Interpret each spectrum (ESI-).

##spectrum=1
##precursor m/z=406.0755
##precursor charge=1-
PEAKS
(78.959,77) (O3P-)
(87.009,100) (C3H3O3-)
(96.970,42) (H2O4P-)
(98.061,17) (C5H8NO-)
(214.049,19) (C5H13NO6P- loss of C6H8O7)
(308.099,45) (C11H18NO9- loss of H3PO4)
Assignment: Ion formula probably C11H21NO13P-. Confidence 0.83. Retention 8.9 min. Energy setting: 57.

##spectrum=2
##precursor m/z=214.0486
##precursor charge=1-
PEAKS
(78.959,100) (O3P- loss of C5H13NO3)
(140.012,37) (C2H7NO4P- loss of C3H6O2)
(146.046,1)
(152.996,10) (C3H6O5P- loss of C2H7NO)
(214.049,49) (precursor)
Assignment: Ion formula C5H13NO6P-; adduct and structure open. Likely class: Glycerophospholipids. Confidence 1.00. Retention 8.9 min. Energy setting: 57.

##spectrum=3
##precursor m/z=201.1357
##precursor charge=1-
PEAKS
(114.056,35) (C5H8NO2- loss of C3H9N3)
(131.083,10) (C5H11N2O2- loss of C3H6N2)
(156.078,100) (C6H10N3O2- loss of C2H7N)
(201.136,66) (precursor)
Assignment: C8H17N4O2-; most likely C8H18N4O2 as [M-H]-. No structure assigned. Likely class: Carboxylic acids and derivatives. Confidence 1.00. Retention 8.9 min. Energy setting: 57.
Possible structures for C8H18N4O2 [M-H]- (probability): N,N-dimethylarginine, [H]N=C(NCCCC(N)C(=O)O)N(C)C 0.14; something else 0.86

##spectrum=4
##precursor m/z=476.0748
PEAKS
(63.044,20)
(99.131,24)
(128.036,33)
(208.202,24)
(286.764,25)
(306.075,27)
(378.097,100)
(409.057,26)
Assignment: No annotation. Retention 8.9 min. Energy setting: 57.

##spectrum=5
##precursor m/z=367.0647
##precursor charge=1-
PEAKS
(72.927,4)
(75.009,24) (C2H3O3-)
(78.959,44) (O3P-)
(87.009,6) (C3H3O3-)
(90.003,4)
(129.019,9) (C5H5O4-)
(171.006,32) (C3H8O6P- loss of C6H12O7)
(173.848,4)
(195.051,100) (C6H11O7- loss of C3H9O6P)
Assignment: Ion formula probably C9H20O13P-. Another ion of the same compound would help confirm this. Confidence 0.79. Retention 9.0 min. Energy setting: 57.

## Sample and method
Source: Homo sapiens; Rickettsia parkeri
Mass spectrometer: Thermo Q Exactive HF hybrid Orbitrap
Sample metadata: strain: A549; time: 4 days; treatment: Rickettsia parkeri infection; material: A549 cells; genotype: Rickettsia parkeri & human
Data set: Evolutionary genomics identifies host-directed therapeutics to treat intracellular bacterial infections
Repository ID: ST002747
